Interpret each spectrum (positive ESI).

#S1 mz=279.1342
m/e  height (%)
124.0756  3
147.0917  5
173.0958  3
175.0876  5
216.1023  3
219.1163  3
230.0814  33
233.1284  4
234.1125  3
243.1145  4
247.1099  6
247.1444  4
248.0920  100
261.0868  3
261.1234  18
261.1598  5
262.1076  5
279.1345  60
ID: The ion is C14H19N2O4+. (p = 0.95). RT 3.4 min.
Peak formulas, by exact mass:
- m/z 147.0917 C9H11N2+
- m/z 175.0876 C10H11N2O+
- m/z 230.0814 C13H12NO3+
- m/z 233.1284 C13H17N2O2+
- m/z 248.0920 C13H14NO4+
- m/z 261.1234 C14H17N2O3+
- m/z 262.1076 C14H16NO4+
- m/z 279.1345 C14H19N2O4+ precursor

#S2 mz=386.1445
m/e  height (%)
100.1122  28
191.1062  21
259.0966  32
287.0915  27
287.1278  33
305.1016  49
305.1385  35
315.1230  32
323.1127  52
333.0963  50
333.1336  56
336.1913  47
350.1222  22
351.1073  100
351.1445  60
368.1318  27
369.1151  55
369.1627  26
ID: The ion is C17H24NO9+. (p = 1.00). RT 3.5 min.
Peak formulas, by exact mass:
- m/z 191.1062 C12H15O2+
- m/z 259.0966 C15H15O4+
- m/z 287.0915 C16H15O5+
- m/z 305.1016 C16H17O6+
- m/z 323.1127 C16H19O7+
- m/z 333.0963 C17H17O7+
- m/z 351.1073 C17H19O8+

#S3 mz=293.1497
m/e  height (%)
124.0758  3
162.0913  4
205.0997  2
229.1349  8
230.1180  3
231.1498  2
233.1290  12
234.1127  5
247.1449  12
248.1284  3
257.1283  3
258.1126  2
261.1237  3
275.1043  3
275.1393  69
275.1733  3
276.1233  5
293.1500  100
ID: The ion is C15H21N2O4+. (p = 1.00). RT 3.5 min.
Peak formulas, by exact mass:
- m/z 124.0758 C7H10NO+
- m/z 162.0913 C10H12NO+
- m/z 230.1180 C14H16NO2+
- m/z 233.1290 C13H17N2O2+
- m/z 234.1127 C13H16NO3+
- m/z 247.1449 C14H19N2O2+
- m/z 257.1283 C15H17N2O2+
- m/z 261.1237 C14H17N2O3+
- m/z 275.1393 C15H19N2O3+
- m/z 276.1233 C15H18NO4+
- m/z 293.1500 C15H21N2O4+ precursor

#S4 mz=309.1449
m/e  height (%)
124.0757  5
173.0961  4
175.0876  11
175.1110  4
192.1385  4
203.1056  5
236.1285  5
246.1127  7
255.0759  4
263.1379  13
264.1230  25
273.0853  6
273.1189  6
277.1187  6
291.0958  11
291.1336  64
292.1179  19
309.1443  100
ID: The ion is C15H21N2O5+. (p = 0.99). RT 3.5 min.
Peak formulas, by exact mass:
- m/z 124.0757 C7H10NO+
- m/z 173.0961 C12H13O+
- m/z 175.0876 C10H11N2O+
- m/z 175.1110 C12H15O+
- m/z 192.1385 C12H18NO+
- m/z 236.1285 C13H18NO3+
- m/z 246.1127 C14H16NO3+
- m/z 264.1230 C14H18NO4+
- m/z 277.1187 C14H17N2O4+
- m/z 291.1336 C15H19N2O4+
- m/z 292.1179 C15H18NO5+
- m/z 309.1443 C15H21N2O5+ precursor

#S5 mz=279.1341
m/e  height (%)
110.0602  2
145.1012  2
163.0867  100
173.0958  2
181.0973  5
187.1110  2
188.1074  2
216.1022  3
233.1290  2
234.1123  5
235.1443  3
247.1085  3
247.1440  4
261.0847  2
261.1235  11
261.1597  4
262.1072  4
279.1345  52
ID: Tentative composition C14H19N2O4+. (p = 0.89). RT 3.5 min.
Peak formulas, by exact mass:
- m/z 163.0867 C9H11N2O+
- m/z 181.0973 C9H13N2O2+
- m/z 234.1123 C13H16NO3+
- m/z 261.1235 C14H17N2O3+
- m/z 262.1072 C14H16NO4+
- m/z 279.1345 C14H19N2O4+ precursor

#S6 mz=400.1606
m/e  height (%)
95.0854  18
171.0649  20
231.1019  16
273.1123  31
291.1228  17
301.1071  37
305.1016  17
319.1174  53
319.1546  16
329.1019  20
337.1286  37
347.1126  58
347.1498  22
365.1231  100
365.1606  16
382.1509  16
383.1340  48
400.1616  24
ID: The ion is C18H26NO9+. (p = 1.00). RT 3.6 min.
Peak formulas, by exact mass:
- m/z 95.0854 C7H11+
- m/z 171.0649 C8H11O4+
- m/z 231.1019 C14H15O3+
- m/z 273.1123 C16H17O4+
- m/z 291.1228 C16H19O5+
- m/z 301.1071 C17H17O5+
- m/z 305.1016 C16H17O6+
- m/z 319.1174 C17H19O6+
- m/z 329.1019 C18H17O6+
- m/z 337.1286 C17H21O7+
- m/z 347.1126 C18H19O7+
- m/z 365.1231 C18H21O8+
- m/z 382.1509 C18H24NO8+
- m/z 383.1340 C18H23O9+
- m/z 400.1616 C18H26NO9+ precursor

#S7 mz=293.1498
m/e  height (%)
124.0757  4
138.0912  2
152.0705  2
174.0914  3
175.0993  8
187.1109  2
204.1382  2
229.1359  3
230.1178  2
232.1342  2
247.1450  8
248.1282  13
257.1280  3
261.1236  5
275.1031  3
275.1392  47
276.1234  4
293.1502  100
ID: Ion C15H21N2O4+, likely [M+H]+ of C15H20N2O4; structure open. (p = 0.75). RT 3.6 min.
Peak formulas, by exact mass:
- m/z 124.0757 C7H10NO+
- m/z 174.0914 C11H12NO+
- m/z 175.0993 C11H13NO+•
- m/z 187.1109 C13H15O+
- m/z 204.1382 C13H18NO+
- m/z 247.1450 C14H19N2O2+
- m/z 248.1282 C14H18NO3+
- m/z 257.1280 C15H17N2O2+
- m/z 261.1236 C14H17N2O3+
- m/z 275.1392 C15H19N2O3+
- m/z 276.1234 C15H18NO4+
- m/z 293.1502 C15H21N2O4+ precursor
Candidates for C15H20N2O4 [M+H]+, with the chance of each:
- 0.06 Bripiodionen, CC(C)C1OC(=C2C(=O)C(CC(N)=O)N=C2O)C=CC1C
- 0.05 Epiderstatin, CC1CC(C)C(O)=NC1=CC(=O)CC1CC(=O)N=C(O)C1
- 0.89 other

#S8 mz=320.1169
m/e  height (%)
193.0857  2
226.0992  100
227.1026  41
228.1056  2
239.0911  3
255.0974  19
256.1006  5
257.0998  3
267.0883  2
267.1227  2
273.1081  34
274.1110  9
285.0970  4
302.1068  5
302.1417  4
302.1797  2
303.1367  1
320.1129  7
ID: Unassigned. RT 3.6 min.

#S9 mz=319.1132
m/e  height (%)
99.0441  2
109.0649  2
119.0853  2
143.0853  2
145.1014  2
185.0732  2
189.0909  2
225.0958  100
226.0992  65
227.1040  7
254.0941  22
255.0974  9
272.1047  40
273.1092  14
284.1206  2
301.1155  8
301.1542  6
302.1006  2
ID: Not annotated. RT 3.6 min.

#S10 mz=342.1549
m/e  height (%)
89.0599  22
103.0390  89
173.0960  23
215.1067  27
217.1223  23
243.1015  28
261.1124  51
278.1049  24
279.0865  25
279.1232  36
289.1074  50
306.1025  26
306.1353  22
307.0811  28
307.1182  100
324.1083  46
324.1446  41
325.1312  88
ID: The ion is C16H24NO7+. (p = 1.00). RT 3.7 min.
Peak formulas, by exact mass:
- m/z 89.0599 C4H9O2+
- m/z 103.0390 C4H7O3+
- m/z 173.0960 C12H13O+
- m/z 215.1067 C14H15O2+
- m/z 217.1223 C14H17O2+
- m/z 243.1015 C15H15O3+
- m/z 261.1124 C15H17O4+
- m/z 279.0865 C14H15O6+
- m/z 279.1232 C15H19O5+
- m/z 289.1074 C16H17O5+
- m/z 307.1182 C16H19O6+
- m/z 324.1446 C16H22NO6+

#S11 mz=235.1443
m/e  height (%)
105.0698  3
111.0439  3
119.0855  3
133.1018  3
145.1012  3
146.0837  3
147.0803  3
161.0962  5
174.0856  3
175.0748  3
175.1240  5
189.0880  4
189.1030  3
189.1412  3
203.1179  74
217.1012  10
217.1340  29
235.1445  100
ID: Ion C13H19N2O2+, likely [M+H]+ of C13H18N2O2; structure open. (p = 0.81). RT 3.7 min.
Peak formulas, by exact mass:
- m/z 145.1012 C11H13+
- m/z 147.0803 C10H11O+
- m/z 161.0962 C11H13O+
- m/z 175.1240 C11H15N2+
- m/z 203.1179 C12H15N2O+
- m/z 217.1340 C13H17N2O+
- m/z 235.1445 C13H19N2O2+ precursor

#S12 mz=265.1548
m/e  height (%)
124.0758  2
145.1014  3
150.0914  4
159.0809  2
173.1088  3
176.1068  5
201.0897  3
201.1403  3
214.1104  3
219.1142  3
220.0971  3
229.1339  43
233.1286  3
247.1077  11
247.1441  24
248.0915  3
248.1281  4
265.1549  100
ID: The ion is C14H21N2O3+. (p = 0.99). RT 3.7 min.
Peak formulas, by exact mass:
- m/z 124.0758 C7H10NO+
- m/z 145.1014 C11H13+
- m/z 150.0914 C9H12NO+
- m/z 159.0809 C11H11O+
- m/z 176.1068 C11H14NO+
- m/z 220.0971 C12H14NO3+
- m/z 229.1339 C14H17N2O+
- m/z 233.1286 C13H17N2O2+
- m/z 247.1441 C14H19N2O2+
- m/z 248.1281 C14H18NO3+
- m/z 265.1549 C14H21N2O3+ precursor

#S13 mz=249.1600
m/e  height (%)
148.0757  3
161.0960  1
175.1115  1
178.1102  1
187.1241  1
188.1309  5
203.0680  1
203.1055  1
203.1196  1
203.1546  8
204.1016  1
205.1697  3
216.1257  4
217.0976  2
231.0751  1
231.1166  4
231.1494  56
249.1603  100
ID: The ion is C14H21N2O2+. (p = 0.97). RT 3.7 min.
Peak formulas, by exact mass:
- m/z 148.0757 C9H10NO+
- m/z 203.1546 C13H19N2+
- m/z 205.1697 C13H21N2+
- m/z 231.1494 C14H19N2O+
- m/z 249.1603 C14H21N2O2+ precursor

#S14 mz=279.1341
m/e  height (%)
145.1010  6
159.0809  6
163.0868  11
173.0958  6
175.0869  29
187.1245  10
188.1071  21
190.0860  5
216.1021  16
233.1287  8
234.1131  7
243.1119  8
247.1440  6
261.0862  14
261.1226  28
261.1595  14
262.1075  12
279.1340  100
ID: Tentative composition C14H19N2O4+. (p = 0.82). RT 3.7 min.
Peak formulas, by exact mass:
- m/z 145.1010 C11H13+
- m/z 159.0809 C11H11O+
- m/z 163.0868 C9H11N2O+
- m/z 173.0958 C12H13O+
- m/z 175.0869 C10H11N2O+
- m/z 188.1071 C12H14NO+
- m/z 190.0860 C11H12NO2+
- m/z 216.1021 C13H14NO2+
- m/z 233.1287 C13H17N2O2+
- m/z 234.1131 C13H16NO3+
- m/z 261.1226 C14H17N2O3+
- m/z 262.1075 C14H16NO4+
- m/z 279.1340 C14H19N2O4+ precursor

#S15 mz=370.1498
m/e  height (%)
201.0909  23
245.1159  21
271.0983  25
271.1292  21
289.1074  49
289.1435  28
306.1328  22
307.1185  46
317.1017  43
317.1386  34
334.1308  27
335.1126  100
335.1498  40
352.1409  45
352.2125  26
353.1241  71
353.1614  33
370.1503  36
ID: The ion is C17H24NO8+. (p = 1.00). RT 3.7 min.
Peak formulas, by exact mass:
- m/z 201.0909 C13H13O2+
- m/z 289.1074 C16H17O5+
- m/z 306.1328 C16H20NO5+
- m/z 307.1185 C16H19O6+
- m/z 317.1017 C17H17O6+
- m/z 335.1126 C17H19O7+
- m/z 353.1241 C17H21O8+
- m/z 370.1503 C17H24NO8+ precursor

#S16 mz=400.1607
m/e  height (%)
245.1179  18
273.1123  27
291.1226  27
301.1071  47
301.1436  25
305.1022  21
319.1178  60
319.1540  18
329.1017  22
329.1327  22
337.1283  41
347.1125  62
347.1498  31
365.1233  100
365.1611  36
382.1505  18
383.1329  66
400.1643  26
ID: The ion is C18H26NO9+. (p = 1.00). RT 3.8 min.
Peak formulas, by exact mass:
- m/z 245.1179 C15H17O3+
- m/z 273.1123 C16H17O4+
- m/z 291.1226 C16H19O5+
- m/z 301.1071 C17H17O5+
- m/z 305.1022 C16H17O6+
- m/z 319.1178 C17H19O6+
- m/z 329.1017 C18H17O6+
- m/z 337.1283 C17H21O7+
- m/z 347.1125 C18H19O7+
- m/z 365.1233 C18H21O8+
- m/z 382.1505 C18H24NO8+
- m/z 383.1329 C18H23O9+
- m/z 400.1643 C18H26NO9+ precursor

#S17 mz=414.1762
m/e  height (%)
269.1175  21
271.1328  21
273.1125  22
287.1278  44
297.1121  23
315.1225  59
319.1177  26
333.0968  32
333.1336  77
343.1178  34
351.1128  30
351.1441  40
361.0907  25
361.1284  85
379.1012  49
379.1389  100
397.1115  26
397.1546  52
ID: Ion C19H28NO9+, likely [M+NH4]+ of C19H24O9; structure open. (p = 0.96). RT 3.8 min.
Peak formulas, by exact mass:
- m/z 269.1175 C17H17O3+
- m/z 271.1328 C17H19O3+
- m/z 273.1125 C16H17O4+
- m/z 287.1278 C17H19O4+
- m/z 297.1121 C18H17O4+
- m/z 315.1225 C18H19O5+
- m/z 319.1177 C17H19O6+
- m/z 333.0968 C17H17O7+
- m/z 333.1336 C18H21O6+
- m/z 343.1178 C19H19O6+
- m/z 351.1441 C18H23O7+
- m/z 361.1284 C19H21O7+
- m/z 379.1389 C19H23O8+

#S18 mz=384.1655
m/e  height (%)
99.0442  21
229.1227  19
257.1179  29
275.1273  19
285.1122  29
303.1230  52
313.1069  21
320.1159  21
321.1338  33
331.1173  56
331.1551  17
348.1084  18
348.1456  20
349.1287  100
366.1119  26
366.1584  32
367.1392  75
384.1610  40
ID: The ion is C18H26NO8+. (p = 1.00). RT 3.8 min.
Peak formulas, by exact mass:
- m/z 99.0442 C5H7O2+
- m/z 229.1227 C15H17O2+
- m/z 257.1179 C16H17O3+
- m/z 275.1273 C16H19O4+
- m/z 285.1122 C17H17O4+
- m/z 303.1230 C17H19O5+
- m/z 313.1069 C18H17O5+
- m/z 321.1338 C17H21O6+
- m/z 331.1173 C18H19O6+
- m/z 348.1456 C18H22NO6+
- m/z 349.1287 C18H21O7+
- m/z 367.1392 C18H23O8+
- m/z 384.1610 C18H26NO8+ precursor

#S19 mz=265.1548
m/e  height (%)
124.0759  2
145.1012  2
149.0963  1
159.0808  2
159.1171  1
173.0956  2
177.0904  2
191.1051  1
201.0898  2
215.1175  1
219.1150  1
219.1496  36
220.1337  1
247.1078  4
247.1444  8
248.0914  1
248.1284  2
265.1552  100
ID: The ion is C14H21N2O3+. (p = 0.99). RT 3.9 min.
Peak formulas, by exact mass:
- m/z 124.0759 C7H10NO+
- m/z 145.1012 C11H13+
- m/z 159.0808 C11H11O+
- m/z 173.0956 C12H13O+
- m/z 177.0904 C11H13O2+
- m/z 219.1496 C13H19N2O+
- m/z 247.1444 C14H19N2O2+
- m/z 248.1284 C14H18NO3+
- m/z 265.1552 C14H21N2O3+ precursor

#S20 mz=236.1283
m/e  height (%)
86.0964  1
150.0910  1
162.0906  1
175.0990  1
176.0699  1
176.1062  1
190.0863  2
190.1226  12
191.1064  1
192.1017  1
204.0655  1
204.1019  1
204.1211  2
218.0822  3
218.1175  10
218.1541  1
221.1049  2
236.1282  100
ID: The ion is C13H18NO3+. (p = 1.00). RT 3.9 min.
Peak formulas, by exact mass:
- m/z 86.0964 C5H12N+
- m/z 150.0910 C9H12NO+
- m/z 162.0906 C10H12NO+
- m/z 175.0990 C11H13NO+•
- m/z 176.0699 C10H10NO2+
- m/z 176.1062 C11H14NO+
- m/z 190.0863 C11H12NO2+
- m/z 190.1226 C12H16NO+
- m/z 191.1064 C12H15O2+
- m/z 192.1017 C11H14NO2+
- m/z 204.1019 C12H14NO2+
- m/z 218.1175 C13H16NO2+
- m/z 221.1049 C12H15NO3+•
- m/z 236.1282 C13H18NO3+ precursor

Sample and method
Source given for the study: environmental samples
Acquired on: Q Exactive
This injection: material: seawater dissolved organic matter extract; extract: PPL solid-phase extraction, methanol eluate; setting: dark incubation experiment
Title: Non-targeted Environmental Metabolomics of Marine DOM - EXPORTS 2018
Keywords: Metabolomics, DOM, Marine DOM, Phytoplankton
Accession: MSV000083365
